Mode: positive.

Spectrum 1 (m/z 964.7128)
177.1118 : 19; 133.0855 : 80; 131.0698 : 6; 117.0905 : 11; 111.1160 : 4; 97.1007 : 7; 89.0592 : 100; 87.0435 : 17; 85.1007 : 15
Likely formula C48H98O17 ([M+NH4]+, ion C48H102NO17+). RT = 661 s.
Peaks: 177.1118: C8H17O4+ | 133.0855: C6H13O3+ | 131.0698: C6H11O3+ | 117.0905: C6H13O2+ | 111.1160: C8H15+ | 97.1007: C7H13+ | 89.0592: C4H9O2+ | 87.0435: C4H7O2+ | 85.1007: C6H13+
Possible structures for C48H98O17 [M+NH4]+ (probability): CCCCCCCCCCCCCCCCOCCOCCOCCOCCOCCOCCOCCOCCOCCOCCOCCOCCOCCOCCOCCOCCO, p=0.30 | other, p=0.70

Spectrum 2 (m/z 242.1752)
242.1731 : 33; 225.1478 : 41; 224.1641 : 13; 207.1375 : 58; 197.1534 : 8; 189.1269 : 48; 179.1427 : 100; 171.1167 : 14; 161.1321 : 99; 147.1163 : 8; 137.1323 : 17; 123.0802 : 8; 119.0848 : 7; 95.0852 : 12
Composition C13H24NO3+; not identified further. RT = 335 s.
Peaks: 242.1731: C13H24NO3+ (precursor) | 225.1478: C13H21O3+ (NH3 lost) | 224.1641: C13H22NO2+ (H2O lost) | 207.1375: C13H19O2+ (H2O + NH3 lost) | 197.1534: C12H21O2+ (CH3NO lost) | 189.1269: C13H17O+ (2 H2O + NH3 lost) | 179.1427: C12H19O+ (CH5NO2 lost) | 171.1167: C13H15+ (H9NO3 lost) | 161.1321: C12H17+ (CH7NO3 lost) | 147.1163: C11H15+ (C2H9NO3 lost) | 137.1323: C10H17+ | 123.0802: C8H11O+ | 119.0848: C9H11+ | 95.0852: C7H11+

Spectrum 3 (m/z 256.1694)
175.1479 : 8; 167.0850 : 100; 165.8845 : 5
Composition C17H22NO+; not identified further. Class: Benzene and substituted derivatives. RT = 377 s.
Peaks: 175.1479: C13H19+ (C4H3NO lost) | 167.0850: C13H11+ (C4H11NO lost)

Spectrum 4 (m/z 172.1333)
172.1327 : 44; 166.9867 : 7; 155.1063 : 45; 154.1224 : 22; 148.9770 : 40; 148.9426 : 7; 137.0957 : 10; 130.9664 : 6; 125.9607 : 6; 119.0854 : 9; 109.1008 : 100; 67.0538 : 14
Composition C9H18NO2+; not identified further. Class: Lactones. RT = 225 s.
Peaks: 172.1327: C9H18NO2+ (precursor) | 155.1063: C9H15O2+ (NH3 lost) | 154.1224: C9H16NO+ (H2O lost) | 137.0957: C9H13O+ (H2O + NH3 lost) | 119.0854: C9H11+ (2 H2O + NH3 lost) | 109.1008: C8H13+ (CH5NO2 lost) | 67.0538: C5H7+

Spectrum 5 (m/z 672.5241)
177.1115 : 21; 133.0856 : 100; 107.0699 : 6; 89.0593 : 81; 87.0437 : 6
Likely formula C34H70O11 ([M+NH4]+, ion C34H74NO11+). Class: Organooxygen compounds. RT = 634 s.
Peaks: 177.1115: C8H17O4+ | 133.0856: C6H13O3+ | 107.0699: C4H11O3+ | 89.0593: C4H9O2+ | 87.0437: C4H7O2+
Possible structures for C34H70O11 [M+NH4]+ (probability): CCCCCCCCCCCCCCOCCOCCOCCOCCOCCOCCOCCOCCOCCOCCO, p=0.28 | CCCCCCCCCCCCC(C)OCCOCCOCCOCCOCCOCCOCCOCCOCCOCCO (in silico), p=0.05 | other, p=0.67

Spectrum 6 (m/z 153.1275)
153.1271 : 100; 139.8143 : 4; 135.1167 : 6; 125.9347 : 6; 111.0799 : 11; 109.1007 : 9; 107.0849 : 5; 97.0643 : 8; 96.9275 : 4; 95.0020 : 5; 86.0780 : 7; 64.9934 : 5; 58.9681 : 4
Composition C10H17O+; not identified further. RT = 5 s.
Peaks: 153.1271: C10H17O+ (precursor) | 135.1167: C10H15+ (H2O lost) | 111.0799: C7H11O+ (C3H6 lost) | 109.1007: C8H13+ (C2H4O lost) | 107.0849: C8H11+ (C2H6O lost) | 97.0643: C6H9O+ (C4H8 lost)
Possible structures for C10H16O [M+H]+ (probability): Pulegone, CC(C)=C1CCC(C)CC1=O, p=0.36 | 2-Pentyl-2-cyclopenten-1-one, CCCCCC1=CCCC1=O, p=0.07 | other, p=0.57

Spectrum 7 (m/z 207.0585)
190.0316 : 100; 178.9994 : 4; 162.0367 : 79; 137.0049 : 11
Composition C10H11N2OS+; not identified further. RT = 195 s.
Peaks: 190.0316: C10H8NOS+ (NH3 lost) | 162.0367: C9H8NS+ (CH3NO lost) | 137.0049: C7H5OS+ (C3H6N2 lost)

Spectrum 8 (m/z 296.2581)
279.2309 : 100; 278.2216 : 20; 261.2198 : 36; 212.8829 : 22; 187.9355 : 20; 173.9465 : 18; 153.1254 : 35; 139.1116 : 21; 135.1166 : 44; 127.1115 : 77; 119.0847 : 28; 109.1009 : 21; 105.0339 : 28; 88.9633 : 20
Composition C18H34NO2+; not identified further. RT = 557 s.
Peaks: 279.2309: C18H31O2+ (NH3 lost) | 261.2198: C18H29O+ (H2O + NH3 lost) | 139.1116: C9H15O+ | 135.1166: C10H15+ | 127.1115: C8H15O+ | 119.0847: C9H11+ | 109.1009: C8H13+ | 105.0339: C7H5O+

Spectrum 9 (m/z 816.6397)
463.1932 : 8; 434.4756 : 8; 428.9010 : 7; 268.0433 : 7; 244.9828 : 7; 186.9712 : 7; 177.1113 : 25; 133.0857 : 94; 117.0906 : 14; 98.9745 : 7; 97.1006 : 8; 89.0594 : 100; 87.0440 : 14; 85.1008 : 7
Likely formula C42H86O13 ([M+NH4]+, ion C42H90NO13+). Class: Organooxygen compounds. RT = 697 s.
Peaks: 186.9712: C2H3O10+ | 177.1113: C8H17O4+ | 133.0857: C6H13O3+ | 117.0906: C6H13O2+ | 97.1006: C7H13+ | 89.0594: C4H9O2+ | 87.0440: C4H7O2+ | 85.1008: C6H13+
Possible structures for C42H86O13 [M+NH4]+ (probability): CCCCCCCCCCCCCCCCCCOCCOCCOCCOCCOCCOCCOCCOCCOCCOCCOCCOCCO, p=0.48 | CCCCCCCCC(CCCCCCCC)COCCOCCOCCOCCOCCOCCOCCOCCOCCOCCOCCOCCO, p=0.03 | other, p=0.49

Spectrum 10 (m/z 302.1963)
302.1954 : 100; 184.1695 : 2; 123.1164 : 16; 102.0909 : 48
Likely formula C15H27NO5 ([M+H]+, ion C15H28NO5+). RT = 117 s.
Peaks: 302.1954: C15H28NO5+ (precursor) | 184.1695: C11H22NO+ | 123.1164: C9H15+ | 102.0909: C5H12NO+
Possible structures for C15H27NO5 [M+H]+ (probability): CC1(C)CC(OC(=O)CCC(=O)O)CC(C)(C)N1CCO, p=0.61 | CC1(C)CC(O)CC(C)(C)N1CCOC(=O)CCC(=O)O, p=0.05 | CCON1C(C)(C)CC(OC(=O)CCC(=O)O)CC1(C)C, p=0.04 | CC(O)N1C(C)(C)CC(OC(=O)CCC(=O)O)CC1(C)C, p=0.03 | other, p=0.27

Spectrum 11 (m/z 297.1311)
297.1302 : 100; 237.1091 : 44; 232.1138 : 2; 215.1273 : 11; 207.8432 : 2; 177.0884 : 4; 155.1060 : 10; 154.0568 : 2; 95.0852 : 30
Likely formula C13H22O6 ([M+Na]+, ion C13H22NaO6+). Class: Carboxylic acids and derivatives. RT = 420 s.
Peaks: 297.1302: C13H22NaO6+ (precursor) | 237.1091: C11H18NaO4+ (C2H4O2 lost) | 215.1273: C11H19O4+ (C2H3NaO2 lost) | 177.0884: C9H14NaO2+ | 155.1060: C9H15O2+ | 95.0852: C7H11+
Possible structures for C13H22O6 [M+Na]+ (probability): 4,7-diacetyloxyheptyl acetate, CC(=O)OCCCC(CCCOC(C)=O)OC(C)=O, p=0.04 | 2,2-bis(acetyloxymethyl)pentyl acetate, CCCC(COC(C)=O)(COC(C)=O)COC(C)=O, p=0.04 | (3,5-diacetyloxy-2,4-dimethylpentyl) acetate, CC(=O)OCC(C)C(OC(C)=O)C(C)COC(C)=O, p=0.04 | CCCCC(OC(C)=O)C(COC(C)=O)OC(C)=O (in silico), p=0.03 | other, p=0.85

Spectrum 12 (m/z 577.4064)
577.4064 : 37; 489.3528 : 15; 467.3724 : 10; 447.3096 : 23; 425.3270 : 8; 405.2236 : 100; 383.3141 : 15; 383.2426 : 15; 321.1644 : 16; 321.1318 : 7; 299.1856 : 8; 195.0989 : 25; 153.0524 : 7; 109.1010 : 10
Likely formula C32H58O7 ([M+Na]+, ion C32H58NaO7+). Class: Glycerolipids. RT = 711 s.
Peaks: 577.4064: C32H58NaO7+ (precursor) | 489.3528: C28H50NaO5+ (C4H8O2 lost) | 467.3724: C28H51O5+ | 405.2236: C21H34NaO6+ | 383.3141: C23H43O4+ | 383.2426: C21H35O6+ | 299.1856: C16H27O5+ | 195.0989: C9H16NaO3+ | 153.0524: C6H10NaO3+ | 109.1010: C8H13+

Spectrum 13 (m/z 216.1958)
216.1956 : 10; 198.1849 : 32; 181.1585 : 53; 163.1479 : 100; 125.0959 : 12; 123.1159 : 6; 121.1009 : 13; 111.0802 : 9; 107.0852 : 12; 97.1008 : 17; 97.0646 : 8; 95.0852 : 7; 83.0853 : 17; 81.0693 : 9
Composition C12H26NO2+; not identified further. RT = 355 s.
Peaks: 216.1956: C12H26NO2+ (precursor) | 198.1849: C12H24NO+ (H2O lost) | 181.1585: C12H21O+ (H2O + NH3 lost) | 163.1479: C12H19+ (2 H2O + NH3 lost) | 123.1159: C9H15+ (C3H11NO2 lost) | 121.1009: C9H13+ (C3H13NO2 lost) | 111.0802: C7H11O+ | 107.0852: C8H11+ | 97.1008: C7H13+ | 97.0646: C6H9O+ | 95.0852: C7H11+ | 83.0853: C6H11+ | 81.0693: C6H9+

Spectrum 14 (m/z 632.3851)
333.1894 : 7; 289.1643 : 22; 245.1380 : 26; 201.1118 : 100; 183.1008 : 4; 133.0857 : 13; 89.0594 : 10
Likely formula C28H54O14 ([M+NH4]+, ion C28H58NO14+). RT = 338 s.
Peaks: 333.1894: C16H29O7+ | 289.1643: C14H25O6+ | 245.1380: C12H21O5+ | 201.1118: C10H17O4+ | 183.1008: C10H15O3+ | 133.0857: C6H13O3+ | 89.0594: C4H9O2+
Possible structures for C28H54O14 [M+NH4]+ (probability): O=C(CCCCCCC(=O)OCCOCCOCCOCCOCCO)OCCOCCOCCOCCOCCO (in silico), p=0.13 | O=C(O)CCCCCCC(=O)OCCOCCOCCOCCOCCOCCOCCOCCOCCOCCO (in silico), p=0.06 | other, p=0.81

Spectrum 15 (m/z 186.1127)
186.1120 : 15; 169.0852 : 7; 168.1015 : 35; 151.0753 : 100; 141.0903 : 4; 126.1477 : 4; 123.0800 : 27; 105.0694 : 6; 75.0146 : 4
Composition C9H16NO3+; not identified further. RT = 141 s.
Peaks: 186.1120: C9H16NO3+ (precursor) | 169.0852: C9H13O3+ (NH3 lost) | 168.1015: C9H14NO2+ (H2O lost) | 151.0753: C9H11O2+ (H2O + NH3 lost) | 141.0903: C8H13O2+ (CH3NO lost) | 123.0800: C8H11O+ (CH5NO2 lost) | 105.0694: C8H9+ (CH7NO3 lost)

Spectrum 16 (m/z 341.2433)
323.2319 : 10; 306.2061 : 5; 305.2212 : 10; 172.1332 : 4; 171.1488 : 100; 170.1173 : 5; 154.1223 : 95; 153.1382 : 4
Composition C18H33N2O4+; not identified further. RT = 349 s.
Peaks: 323.2319: C18H31N2O3+ (H2O lost) | 306.2061: C18H28NO3+ (H2O + NH3 lost) | 305.2212: C18H29N2O2+ (2 H2O lost) | 172.1332: C9H18NO2+ | 171.1488: C9H19N2O+ | 170.1173: C9H16NO2+ | 154.1223: C9H16NO+ | 153.1382: C9H17N2+

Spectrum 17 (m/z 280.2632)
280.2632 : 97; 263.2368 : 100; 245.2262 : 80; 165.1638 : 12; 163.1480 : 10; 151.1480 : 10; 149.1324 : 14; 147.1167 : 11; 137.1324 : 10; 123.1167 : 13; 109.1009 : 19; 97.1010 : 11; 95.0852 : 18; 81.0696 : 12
Composition C18H34NO+; not identified further. RT = 612 s.
Peaks: 280.2632: C18H34NO+ (precursor) | 263.2368: C18H31O+ (NH3 lost) | 245.2262: C18H29+ (H2O + NH3 lost) | 165.1638: C12H21+ | 163.1480: C12H19+ | 151.1480: C11H19+ | 149.1324: C11H17+ | 147.1167: C11H15+ | 137.1324: C10H17+ | 123.1167: C9H15+ | 109.1009: C8H13+ | 97.1010: C7H13+ | 95.0852: C7H11+ | 81.0696: C6H9+

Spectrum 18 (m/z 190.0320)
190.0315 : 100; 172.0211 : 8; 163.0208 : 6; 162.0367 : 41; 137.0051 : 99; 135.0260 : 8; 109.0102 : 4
Composition C10H8NOS+; not identified further. RT = 195 s.
Peaks: 190.0315: C10H8NOS+ (precursor) | 172.0211: C10H6NS+ (H2O lost) | 163.0208: C9H7OS+ (HCN lost) | 162.0367: C9H8NS+ (CO lost) | 137.0051: C7H5OS+ (C3H3N lost) | 135.0260: C8H7S+ (C2HNO lost) | 109.0102: C6H5S+ (C4H3NO lost)

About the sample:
MS platform: LTQ Orbitrap Elite
Run type: blank
Method: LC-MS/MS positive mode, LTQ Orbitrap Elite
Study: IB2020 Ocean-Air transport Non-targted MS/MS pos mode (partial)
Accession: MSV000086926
